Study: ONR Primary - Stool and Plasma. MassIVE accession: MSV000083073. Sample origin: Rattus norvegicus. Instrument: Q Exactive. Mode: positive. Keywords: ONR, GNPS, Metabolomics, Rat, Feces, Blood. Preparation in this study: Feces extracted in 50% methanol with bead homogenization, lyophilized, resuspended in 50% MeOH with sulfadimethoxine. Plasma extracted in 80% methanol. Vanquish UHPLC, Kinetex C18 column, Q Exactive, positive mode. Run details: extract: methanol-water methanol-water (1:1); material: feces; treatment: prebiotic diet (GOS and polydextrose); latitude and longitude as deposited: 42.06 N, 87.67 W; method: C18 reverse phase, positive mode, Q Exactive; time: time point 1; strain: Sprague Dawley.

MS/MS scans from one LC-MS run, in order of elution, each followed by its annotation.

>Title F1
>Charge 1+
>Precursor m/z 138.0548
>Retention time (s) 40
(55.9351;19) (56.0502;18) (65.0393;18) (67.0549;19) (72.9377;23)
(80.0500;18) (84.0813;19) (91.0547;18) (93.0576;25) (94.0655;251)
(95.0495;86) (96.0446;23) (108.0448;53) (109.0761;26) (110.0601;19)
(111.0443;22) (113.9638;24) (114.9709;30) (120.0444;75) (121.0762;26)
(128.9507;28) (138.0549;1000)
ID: The ion is C7H8NO2+.
Fragment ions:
- 56.0502 C3H6N+ loss of C4H2O2
- 65.0393 C5H5+ loss of C2H3NO2
- 67.0549 C5H7+ loss of C2HNO2
- 80.0500 C5H6N+ loss of C2H2O2
- 94.0655 C6H8N+ loss of CO2
- 95.0495 C6H7O+ loss of HNCO
- 96.0446 C5H6NO+ loss of C2H2O
- 108.0448 C6H6NO+ loss of CH2O
- 110.0601 C6H8NO+ loss of CO
- 111.0443 C6H7O2+ loss of HCN
- 120.0444 C7H6NO+ loss of H2O
- 138.0549 precursor

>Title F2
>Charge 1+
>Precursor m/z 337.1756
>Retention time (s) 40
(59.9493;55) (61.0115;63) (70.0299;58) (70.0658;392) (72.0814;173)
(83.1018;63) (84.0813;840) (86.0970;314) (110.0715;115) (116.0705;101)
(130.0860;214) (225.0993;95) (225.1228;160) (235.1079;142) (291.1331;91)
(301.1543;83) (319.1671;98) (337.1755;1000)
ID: Best ion formula, uncertain: C17H25N2O5+.
Fragment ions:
- 70.0658 C4H8N+
- 72.0814 C4H10N+
- 84.0813 C5H10N+
- 86.0970 C5H12N+
- 116.0705 C5H10NO2+
- 130.0860 C6H12NO2+
- 225.0993 C11H15NO4+•
- 225.1228 C11H17N2O3+
- 235.1079 C12H15N2O3+
- 291.1331 C15H19N2O4+ loss of C2H6O
- 301.1543 C17H21N2O3+ loss of 2 H2O
- 319.1671 C17H23N2O4+ loss of H2O
- 337.1755 precursor

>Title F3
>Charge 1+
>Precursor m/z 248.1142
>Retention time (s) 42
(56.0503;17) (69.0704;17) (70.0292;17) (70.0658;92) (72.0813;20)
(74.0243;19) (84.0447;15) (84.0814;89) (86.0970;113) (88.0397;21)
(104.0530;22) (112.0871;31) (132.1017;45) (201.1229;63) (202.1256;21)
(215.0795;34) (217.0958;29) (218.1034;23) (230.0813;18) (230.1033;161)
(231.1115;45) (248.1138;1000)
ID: C11H14N5O2+ fits the precursor and fragments; [M+H]+ of C11H13N5O2. Structure not assigned.
Fragment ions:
- 56.0503 C3H6N+
- 69.0704 C5H9+
- 70.0292 C3H4NO+
- 70.0658 C4H8N+
- 72.0813 C4H10N+
- 74.0243 C2H4NO2+
- 84.0447 C4H6NO+
- 84.0814 C5H10N+
- 88.0397 C3H6NO2+
- 112.0871 C5H10N3+
- 215.0795 C10H9N5O+•
- 217.0958 C10H11N5O+•
- 218.1034 C10H12N5O+ loss of CH2O
- 230.1033 C11H12N5O+ loss of H2O
- 231.1115 C11H13N5O+•
- 248.1138 precursor

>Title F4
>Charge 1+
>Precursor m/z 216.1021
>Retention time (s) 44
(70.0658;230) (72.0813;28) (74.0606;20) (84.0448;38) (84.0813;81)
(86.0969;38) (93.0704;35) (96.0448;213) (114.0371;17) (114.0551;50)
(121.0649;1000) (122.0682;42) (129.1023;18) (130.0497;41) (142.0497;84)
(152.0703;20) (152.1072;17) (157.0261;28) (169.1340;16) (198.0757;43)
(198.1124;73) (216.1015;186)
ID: The ion is C13H14NO2+.
Fragment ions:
- 70.0658 C4H8N+
- 84.0813 C5H10N+
- 96.0448 C5H6NO+
- 114.0551 C5H8NO2+
- 121.0649 C8H9O+ loss of C5H5NO
- 216.1015 precursor

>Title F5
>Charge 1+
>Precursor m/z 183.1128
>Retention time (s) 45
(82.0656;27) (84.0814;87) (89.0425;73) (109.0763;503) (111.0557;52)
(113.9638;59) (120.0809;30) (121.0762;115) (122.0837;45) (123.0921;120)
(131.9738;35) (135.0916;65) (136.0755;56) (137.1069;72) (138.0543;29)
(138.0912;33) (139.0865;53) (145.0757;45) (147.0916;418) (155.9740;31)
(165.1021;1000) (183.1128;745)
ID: The ion is C9H15N2O2+.
Fragment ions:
- 84.0814 C5H10N+ loss of C4H5NO2
- 109.0763 C6H9N2+ loss of C3H6O2
- 111.0557 C5H7N2O+ loss of C4H8O
- 121.0762 C7H9N2+ loss of C2H6O2
- 123.0921 C7H11N2+ loss of C2H4O2
- 135.0916 C8H11N2+ loss of CH4O2
- 136.0755 C8H10NO+ loss of CH5NO
- 137.1069 C8H13N2+ loss of CH2O2
- 139.0865 C7H11N2O+ loss of C2H4O
- 147.0916 C9H11N2+ loss of 2 H2O
- 165.1021 C9H13N2O+ loss of H2O
- 183.1128 precursor

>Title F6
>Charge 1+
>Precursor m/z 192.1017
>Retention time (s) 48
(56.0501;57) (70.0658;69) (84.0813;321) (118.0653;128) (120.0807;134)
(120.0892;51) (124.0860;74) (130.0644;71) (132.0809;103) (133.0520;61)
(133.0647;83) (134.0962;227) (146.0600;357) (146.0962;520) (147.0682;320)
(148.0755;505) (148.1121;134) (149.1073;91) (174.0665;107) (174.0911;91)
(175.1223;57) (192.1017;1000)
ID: The ion is C11H14NO2+.
Fragment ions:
- 56.0501 C3H6N+
- 70.0658 C4H8N+
- 84.0813 C5H10N+
- 118.0653 C8H8N+ loss of C3H6O2
- 120.0807 C8H10N+ loss of C3H4O2
- 130.0644 C9H8N+ loss of C2H6O2
- 132.0809 C9H10N+ loss of C2H4O2
- 133.0520 C8H7NO+•
- 133.0647 C9H9O+ loss of C2H5NO
- 134.0962 C9H12N+ loss of C2H2O2
- 146.0600 C9H8NO+ loss of C2H6O
- 146.0962 C10H12N+ loss of CH2O2
- 147.0682 C9H9NO+•
- 148.0755 C9H10NO+ loss of C2H4O
- 148.1121 C10H14N+ loss of CO2
- 174.0911 C11H12NO+ loss of H2O
- 192.1017 precursor

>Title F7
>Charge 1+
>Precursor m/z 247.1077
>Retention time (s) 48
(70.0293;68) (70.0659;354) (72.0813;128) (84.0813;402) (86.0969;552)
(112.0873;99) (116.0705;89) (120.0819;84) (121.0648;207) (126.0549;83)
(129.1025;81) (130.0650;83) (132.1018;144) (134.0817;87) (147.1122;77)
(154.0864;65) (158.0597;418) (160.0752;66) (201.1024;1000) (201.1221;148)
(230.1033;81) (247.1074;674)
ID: Best ion formula, uncertain: C13H15N2O3+.
Fragment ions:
- 70.0293 C3H4NO+
- 70.0659 C4H8N+
- 72.0813 C4H10N+
- 84.0813 C5H10N+
- 116.0705 C5H10NO2+
- 120.0819 C8H10N+
- 121.0648 C8H9O+
- 126.0549 C6H8NO2+
- 130.0650 C9H8N+
- 154.0864 C8H12NO2+ loss of C5H3NO
- 158.0597 C10H8NO+ loss of C3H7NO2
- 160.0752 C10H10NO+ loss of C3H5NO2
- 201.1024 C12H13N2O+ loss of CH2O2
- 247.1074 precursor

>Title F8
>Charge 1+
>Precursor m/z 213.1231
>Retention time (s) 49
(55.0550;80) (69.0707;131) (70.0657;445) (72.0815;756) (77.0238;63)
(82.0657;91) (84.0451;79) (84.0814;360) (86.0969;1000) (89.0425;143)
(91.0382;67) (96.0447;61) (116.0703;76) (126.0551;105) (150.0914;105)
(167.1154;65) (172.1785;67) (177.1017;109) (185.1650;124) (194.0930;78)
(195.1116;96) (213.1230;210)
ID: C10H17N2O3+; most likely C10H16N2O3 as [M+H]+. No structure assigned. Likely class: Carboxylic acids and derivatives.
Possible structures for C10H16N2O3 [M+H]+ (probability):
- 0.15 Pro-Pro, O=C(O)C1CCCN1C(=O)C1CCCN1
- 0.85 not listed
Fragment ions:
- 55.0550 C4H7+
- 69.0707 C5H9+
- 70.0657 C4H8N+
- 72.0815 C4H10N+
- 77.0238 C2H5O3+
- 82.0657 C5H8N+
- 84.0451 C4H6NO+
- 84.0814 C5H10N+
- 86.0969 C5H12N+
- 91.0382 C3H7O3+
- 96.0447 C5H6NO+
- 116.0703 C5H10NO2+ loss of C5H7NO
- 126.0551 C6H8NO2+ loss of C4H9NO
- 150.0914 C9H12NO+ loss of CH5NO2
- 177.1017 C10H13N2O+ loss of 2 H2O
- 213.1230 precursor

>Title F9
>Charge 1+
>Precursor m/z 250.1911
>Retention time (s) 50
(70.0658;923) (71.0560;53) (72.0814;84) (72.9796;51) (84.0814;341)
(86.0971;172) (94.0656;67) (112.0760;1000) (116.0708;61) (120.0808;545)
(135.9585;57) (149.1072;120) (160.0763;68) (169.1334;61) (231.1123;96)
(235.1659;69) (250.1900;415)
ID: C14H24N3O+; most likely C14H23N3O as [M+H]+. No structure assigned.
Fragment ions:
- 70.0658 C4H8N+
- 72.0814 C4H10N+
- 84.0814 C5H10N+
- 86.0971 C5H12N+
- 94.0656 C6H8N+
- 112.0760 C6H10NO+
- 120.0808 C8H10N+
- 149.1072 C9H13N2+
- 169.1334 C9H17N2O+ loss of C5H7N
- 250.1900 precursor

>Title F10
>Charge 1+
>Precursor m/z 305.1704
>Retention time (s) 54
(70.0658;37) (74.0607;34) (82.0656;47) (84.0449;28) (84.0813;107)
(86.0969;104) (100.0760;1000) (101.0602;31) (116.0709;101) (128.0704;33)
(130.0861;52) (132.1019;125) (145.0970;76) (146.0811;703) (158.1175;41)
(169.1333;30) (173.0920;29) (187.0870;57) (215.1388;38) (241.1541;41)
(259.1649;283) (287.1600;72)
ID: C13H25N2O6+; most likely C13H24N2O6 as [M+H]+. No structure assigned. Likely class: Carboxylic acids and derivatives.
Possible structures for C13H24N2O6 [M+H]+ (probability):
- 0.05 CCC(C)C(NC(=O)C(NC(C)C(=O)O)C(C)O)C(=O)O (in silico)
- 0.05 CCC(C)C(NC(=O)C(C)NC(C(=O)O)C(C)O)C(=O)O (in silico)
- 0.90 not listed
Fragment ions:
- 82.0656 C5H8N+
- 84.0813 C5H10N+
- 86.0969 C5H12N+
- 100.0760 C5H10NO+
- 116.0709 C5H10NO2+
- 130.0861 C6H12NO2+
- 132.1019 C6H14NO2+
- 145.0970 C6H13N2O2+
- 146.0811 C6H12NO3+
- 158.1175 C8H16NO2+
- 187.0870 C11H11N2O+
- 241.1541 C12H21N2O3+ loss of CH2O2 + H2O
- 259.1649 C12H23N2O4+ loss of CH2O2
- 287.1600 C13H23N2O5+ loss of H2O

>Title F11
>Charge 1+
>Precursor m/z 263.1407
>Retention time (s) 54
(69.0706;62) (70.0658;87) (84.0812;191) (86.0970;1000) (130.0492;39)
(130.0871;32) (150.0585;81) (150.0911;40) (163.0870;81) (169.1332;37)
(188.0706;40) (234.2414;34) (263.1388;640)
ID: C11H22N2O3S, [M+H]+: H-Ile-Met-OH or an isomer (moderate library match). CCC(C)C(N)C(=O)NC(CCSC)C(=O)O Could also be Leu-met (CSCCC(NC(=O)C(N)CC(C)C)C(=O)O). Belongs to Organic acids and derivatives > Carboxylic acids and derivatives.
Fragment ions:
- 69.0706 C5H9+
- 70.0658 C4H8N+
- 84.0812 C5H10N+
- 86.0970 C5H12N+
- 150.0585 C5H12NO2S+
- 169.1332 C9H17N2O+ loss of C2H6O2S

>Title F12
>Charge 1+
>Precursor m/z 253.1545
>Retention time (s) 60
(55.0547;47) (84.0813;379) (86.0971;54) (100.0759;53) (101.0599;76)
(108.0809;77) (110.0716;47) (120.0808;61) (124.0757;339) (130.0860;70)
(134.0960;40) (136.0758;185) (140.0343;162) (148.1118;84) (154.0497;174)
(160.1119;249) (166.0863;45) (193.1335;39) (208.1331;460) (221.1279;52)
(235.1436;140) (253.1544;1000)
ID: Best ion formula, uncertain: C13H21N2O3+.
Fragment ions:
- 55.0547 C4H7+
- 84.0813 C5H10N+
- 86.0971 C5H12N+
- 100.0759 C5H10NO+
- 101.0599 C5H9O2+
- 108.0809 C7H10N+
- 120.0808 C8H10N+
- 124.0757 C7H10NO+
- 130.0860 C6H12NO2+
- 134.0960 C9H12N+
- 136.0758 C8H10NO+
- 140.0343 C6H6NO3+
- 148.1118 C10H14N+
- 154.0497 C7H8NO3+ loss of C6H13N
- 160.1119 C11H14N+ loss of C2H7NO3
- 166.0863 C9H12NO2+ loss of C4H9NO
- 193.1335 C11H17N2O+ loss of C2H4O2
- 208.1331 C12H18NO2+ loss of CH3NO
- 221.1279 C12H17N2O2+ loss of CH4O
- 235.1436 C13H19N2O2+ loss of H2O
- 253.1544 precursor

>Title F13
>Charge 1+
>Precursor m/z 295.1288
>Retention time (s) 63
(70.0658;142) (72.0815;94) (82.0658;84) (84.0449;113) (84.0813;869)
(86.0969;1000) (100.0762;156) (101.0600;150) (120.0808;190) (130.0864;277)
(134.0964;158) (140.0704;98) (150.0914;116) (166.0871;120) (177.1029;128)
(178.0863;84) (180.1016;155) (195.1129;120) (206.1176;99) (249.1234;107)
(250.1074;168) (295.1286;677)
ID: C14H19N2O5+; most likely C14H18N2O5 as [M+H]+. No structure assigned. Likely class: Carboxylic acids and derivatives.
Fragment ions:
- 70.0658 C4H8N+
- 72.0815 C4H10N+
- 82.0658 C5H8N+
- 84.0449 C4H6NO+
- 84.0813 C5H10N+
- 86.0969 C5H12N+
- 100.0762 C5H10NO+
- 101.0600 C5H9O2+
- 120.0808 C8H10N+
- 130.0864 C6H12NO2+
- 134.0964 C9H12N+
- 140.0704 C7H10NO2+
- 150.0914 C9H12NO+
- 166.0871 C9H12NO2+
- 177.1029 C10H13N2O+
- 178.0863 C10H12NO2+
- 180.1016 C10H14NO2+
- 195.1129 C10H15N2O2+
- 206.1176 C12H16NO2+ loss of C2H3NO3
- 249.1234 C13H17N2O3+ loss of CH2O2
- 250.1074 C13H16NO4+ loss of CH3NO
- 295.1286 precursor

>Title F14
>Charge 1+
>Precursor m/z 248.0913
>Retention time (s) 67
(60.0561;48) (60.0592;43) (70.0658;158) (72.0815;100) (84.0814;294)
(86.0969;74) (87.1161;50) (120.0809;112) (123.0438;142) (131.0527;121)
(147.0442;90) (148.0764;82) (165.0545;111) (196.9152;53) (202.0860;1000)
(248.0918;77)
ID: C13H14NO4+; most likely C13H13NO4 as [M+H]+. No structure assigned. Likely class: Carboxylic acids and derivatives.
Possible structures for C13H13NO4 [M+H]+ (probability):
- 0.45 2-(but-2-ynoylamino)-3-(4-hydroxyphenyl)propanoic acid, CC#CC(=O)NC(Cc1ccc(O)cc1)C(=O)O
- 0.55 not listed
Fragment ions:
- 70.0658 C4H8N+
- 84.0814 C5H10N+
- 120.0809 C8H10N+
- 123.0438 C7H7O2+
- 147.0442 C9H7O2+
- 148.0764 C9H10NO+
- 165.0545 C9H9O3+ loss of C4H5NO
- 202.0860 C12H12NO2+ loss of CH2O2
- 248.0918 precursor

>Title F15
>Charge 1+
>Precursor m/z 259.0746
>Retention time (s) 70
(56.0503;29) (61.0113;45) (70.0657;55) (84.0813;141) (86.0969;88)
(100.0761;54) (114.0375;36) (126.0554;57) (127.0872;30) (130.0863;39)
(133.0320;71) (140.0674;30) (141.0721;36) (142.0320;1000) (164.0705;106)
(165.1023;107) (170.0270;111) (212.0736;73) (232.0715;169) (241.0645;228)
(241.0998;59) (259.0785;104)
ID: The ion is C10H15N2O4S+. Likely class: Carboxylic acids and derivatives.
Fragment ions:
- 61.0113 C2H5S+
- 70.0657 C4H8N+
- 84.0813 C5H10N+
- 86.0969 C5H12N+
- 100.0761 C5H10NO+
- 126.0554 C6H8NO2+
- 133.0320 C5H9O2S+
- 142.0320 C6H8NOS+
- 164.0705 C9H10NO2+ loss of CH5NO2S
- 165.1023 C9H13N2O+ loss of CH2O3S
- 170.0270 C7H8NO2S+ loss of C3H7NO2
- 241.0645 C10H13N2O3S+ loss of H2O

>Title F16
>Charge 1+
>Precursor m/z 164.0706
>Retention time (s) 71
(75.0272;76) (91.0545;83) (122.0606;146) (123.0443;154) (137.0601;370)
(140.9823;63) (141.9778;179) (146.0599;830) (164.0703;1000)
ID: The ion is C9H10NO2+.
Fragment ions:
- 91.0545 C7H7+ loss of C2H3NO2
- 122.0606 C7H8NO+ loss of C2H2O
- 123.0443 C7H7O2+ loss of C2H3N
- 137.0601 C8H9O2+ loss of HCN
- 146.0599 C9H8NO+ loss of H2O
- 164.0703 precursor

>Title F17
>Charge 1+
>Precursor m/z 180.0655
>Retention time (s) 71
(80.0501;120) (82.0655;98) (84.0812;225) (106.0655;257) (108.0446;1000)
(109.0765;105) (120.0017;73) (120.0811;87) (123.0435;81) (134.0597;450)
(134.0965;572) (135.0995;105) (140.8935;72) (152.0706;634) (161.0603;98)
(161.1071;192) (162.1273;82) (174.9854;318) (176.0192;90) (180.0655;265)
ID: The ion is C9H10NO3+.
Fragment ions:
- 80.0501 C5H6N+
- 82.0655 C5H8N+ loss of C4H2O3
- 106.0655 C7H8N+ loss of C2H2O3
- 108.0446 C6H6NO+ loss of C3H4O2
- 123.0435 C7H7O2+ loss of C2H3NO
- 134.0597 C8H8NO+ loss of CH2O2
- 152.0706 C8H10NO2+ loss of CO
- 180.0655 precursor

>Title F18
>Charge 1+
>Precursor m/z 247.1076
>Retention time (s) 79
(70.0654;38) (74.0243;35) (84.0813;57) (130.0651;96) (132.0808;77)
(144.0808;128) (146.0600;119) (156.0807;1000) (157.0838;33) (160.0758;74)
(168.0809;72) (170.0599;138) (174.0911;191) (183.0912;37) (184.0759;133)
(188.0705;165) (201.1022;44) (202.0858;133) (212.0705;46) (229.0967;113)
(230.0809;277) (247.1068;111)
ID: C13H15N2O3+; most likely C13H14N2O3 as [M+H]+. No structure assigned.
Possible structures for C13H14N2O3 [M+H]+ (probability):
- 0.43 O=C(O)C1Cc2c([nH]c3ccccc23)C(CO)N1
- 0.04 2-amino-5-(1H-indol-3-yl)-4-oxopentanoic acid, NC(CC(=O)Cc1c[nH]c2ccccc12)C(=O)O
- 0.53 not listed
Fragment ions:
- 84.0813 C5H10N+
- 130.0651 C9H8N+
- 132.0808 C9H10N+
- 144.0808 C10H10N+
- 146.0600 C9H8NO+
- 156.0807 C11H10N+ loss of C2H5NO3
- 160.0758 C10H10NO+ loss of C3H5NO2
- 168.0809 C12H10N+ loss of CH5NO3
- 170.0599 C11H8NO+ loss of C2H7NO2
- 174.0911 C11H12NO+ loss of C2H3NO2
- 184.0759 C12H10NO+ loss of CH5NO2
- 188.0705 C11H10NO2+ loss of C2H5NO
- 201.1022 C12H13N2O+ loss of CH2O2
- 202.0858 C12H12NO2+ loss of CH3NO
- 212.0705 C13H10NO2+ loss of H2O + NH3
- 229.0967 C13H13N2O2+ loss of H2O
- 230.0809 C13H12NO3+ loss of NH3
- 247.1068 precursor

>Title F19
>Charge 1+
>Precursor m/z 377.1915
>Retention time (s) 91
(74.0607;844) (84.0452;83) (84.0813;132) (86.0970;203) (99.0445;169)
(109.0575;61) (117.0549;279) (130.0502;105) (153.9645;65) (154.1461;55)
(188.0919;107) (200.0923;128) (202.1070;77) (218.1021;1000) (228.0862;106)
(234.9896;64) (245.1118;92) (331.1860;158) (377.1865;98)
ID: C16H29N2O8+; most likely C16H28N2O8 as [M+H]+. No structure assigned.
Fragment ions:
- 74.0607 C3H8NO+
- 84.0452 C4H6NO+
- 84.0813 C5H10N+
- 86.0970 C5H12N+
- 99.0445 C5H7O2+
- 117.0549 C5H9O3+
- 130.0502 C5H8NO3+
- 188.0919 C8H14NO4+
- 200.0923 C9H14NO4+
- 202.1070 C9H16NO4+
- 218.1021 C9H16NO5+
- 228.0862 C10H14NO5+
- 331.1860 C15H27N2O6+ loss of CH2O2

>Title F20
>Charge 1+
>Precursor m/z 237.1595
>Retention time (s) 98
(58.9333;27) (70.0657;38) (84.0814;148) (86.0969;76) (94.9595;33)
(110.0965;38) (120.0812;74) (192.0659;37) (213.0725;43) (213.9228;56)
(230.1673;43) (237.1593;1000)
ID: The ion is C13H21N2O2+.
Fragment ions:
- 70.0657 C4H8N+
- 84.0814 C5H10N+
- 86.0969 C5H12N+
- 110.0965 C7H12N+
- 120.0812 C8H10N+
- 237.1593 precursor

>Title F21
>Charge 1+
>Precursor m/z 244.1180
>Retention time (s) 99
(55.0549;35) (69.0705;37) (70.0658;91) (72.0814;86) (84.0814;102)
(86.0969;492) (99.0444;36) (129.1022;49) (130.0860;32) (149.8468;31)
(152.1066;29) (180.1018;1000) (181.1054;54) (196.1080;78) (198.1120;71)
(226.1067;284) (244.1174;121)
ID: C11H18NO5+; most likely C11H17NO5 as [M+H]+. No structure assigned.
Fragment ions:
- 70.0658 C4H8N+
- 72.0814 C4H10N+
- 84.0814 C5H10N+
- 86.0969 C5H12N+
- 180.1018 C10H14NO2+ loss of CH2O2 + H2O
- 198.1120 C10H16NO3+ loss of CH2O2
- 226.1067 C11H16NO4+ loss of H2O
- 244.1174 precursor

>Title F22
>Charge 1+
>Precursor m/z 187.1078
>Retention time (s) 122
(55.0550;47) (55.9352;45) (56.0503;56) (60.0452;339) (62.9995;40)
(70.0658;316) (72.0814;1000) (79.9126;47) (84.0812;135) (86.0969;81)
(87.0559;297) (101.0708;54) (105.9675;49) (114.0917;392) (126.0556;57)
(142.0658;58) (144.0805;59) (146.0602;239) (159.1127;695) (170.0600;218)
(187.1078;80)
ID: The ion is C8H15N2O3+. Likely class: Carboxylic acids and derivatives.
Possible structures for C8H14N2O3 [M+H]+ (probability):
- 0.33 3-(hydroxymethyl)-6-propan-2-ylpiperazine-2,5-dione, CC(C)C1NC(=O)C(CO)NC1=O
- 0.67 not listed
Fragment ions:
- 55.0550 C4H7+
- 56.0503 C3H6N+
- 60.0452 C2H6NO+
- 70.0658 C4H8N+
- 72.0814 C4H10N+
- 84.0812 C5H10N+
- 86.0969 C5H12N+
- 87.0559 C3H7N2O+
- 101.0708 C4H9N2O+ loss of C4H6O2
- 114.0917 C6H12NO+ loss of C2H3NO2
- 126.0556 C6H8NO2+ loss of C2H7NO
- 159.1127 C7H15N2O2+ loss of CO
- 187.1078 precursor

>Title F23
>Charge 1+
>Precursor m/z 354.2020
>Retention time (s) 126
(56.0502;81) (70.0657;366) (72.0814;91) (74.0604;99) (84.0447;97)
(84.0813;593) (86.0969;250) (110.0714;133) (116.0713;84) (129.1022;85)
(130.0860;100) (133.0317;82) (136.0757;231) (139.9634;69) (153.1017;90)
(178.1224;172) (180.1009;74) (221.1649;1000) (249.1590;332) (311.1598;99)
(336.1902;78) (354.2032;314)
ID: Best ion formula, uncertain: C17H28N3O5+. This ion alone may not settle the call.
Fragment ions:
- 56.0502 C3H6N+
- 70.0657 C4H8N+
- 72.0814 C4H10N+
- 74.0604 C3H8NO+
- 84.0447 C4H6NO+
- 84.0813 C5H10N+
- 86.0969 C5H12N+
- 110.0714 C5H8N3+
- 116.0713 C5H10NO2+
- 129.1022 C6H13N2O+
- 130.0860 C6H12NO2+
- 136.0757 C8H10NO+
- 153.1017 C8H13N2O+
- 178.1224 C11H16NO+
- 221.1649 C13H21N2O+
- 249.1590 C14H21N2O2+
- 311.1598 C15H23N2O5+ loss of C2H5N
- 354.2032 precursor

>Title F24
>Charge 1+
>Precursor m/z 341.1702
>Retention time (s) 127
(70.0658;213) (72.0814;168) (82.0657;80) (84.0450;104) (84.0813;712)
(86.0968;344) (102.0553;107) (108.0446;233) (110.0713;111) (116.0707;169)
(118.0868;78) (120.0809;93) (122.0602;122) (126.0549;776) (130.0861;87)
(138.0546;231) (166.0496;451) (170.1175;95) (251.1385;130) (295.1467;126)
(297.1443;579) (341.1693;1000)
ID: Best ion formula, uncertain: C16H25N2O6+. This ion alone may not settle the call.
Fragment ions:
- 70.0658 C4H8N+
- 72.0814 C4H10N+
- 82.0657 C5H8N+
- 84.0450 C4H6NO+
- 84.0813 C5H10N+
- 86.0968 C5H12N+
- 102.0553 C4H8NO2+
- 108.0446 C6H6NO+
- 116.0707 C5H10NO2+
- 118.0868 C5H12NO2+
- 120.0809 C8H10N+
- 122.0602 C7H8NO+
- 126.0549 C6H8NO2+
- 130.0861 C6H12NO2+
- 138.0546 C7H8NO2+
- 166.0496 C8H8NO3+
- 170.1175 C9H16NO2+
- 251.1385 C13H19N2O3+ loss of C3H6O3
- 297.1443 C14H21N2O5+ loss of C2H4O
- 341.1693 precursor

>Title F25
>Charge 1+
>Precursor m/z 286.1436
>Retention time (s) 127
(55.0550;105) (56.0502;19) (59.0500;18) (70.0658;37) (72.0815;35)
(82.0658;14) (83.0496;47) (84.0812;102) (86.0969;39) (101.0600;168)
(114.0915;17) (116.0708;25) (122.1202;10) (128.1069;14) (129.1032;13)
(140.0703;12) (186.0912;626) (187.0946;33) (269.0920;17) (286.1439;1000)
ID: The ion is C17H20NO3+.
Fragment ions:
- 55.0550 C4H7+
- 70.0658 C4H8N+
- 72.0815 C4H10N+
- 83.0496 C5H7O+
- 84.0812 C5H10N+
- 86.0969 C5H12N+
- 101.0600 C5H9O2+
- 186.0912 C12H12NO+
- 286.1439 precursor
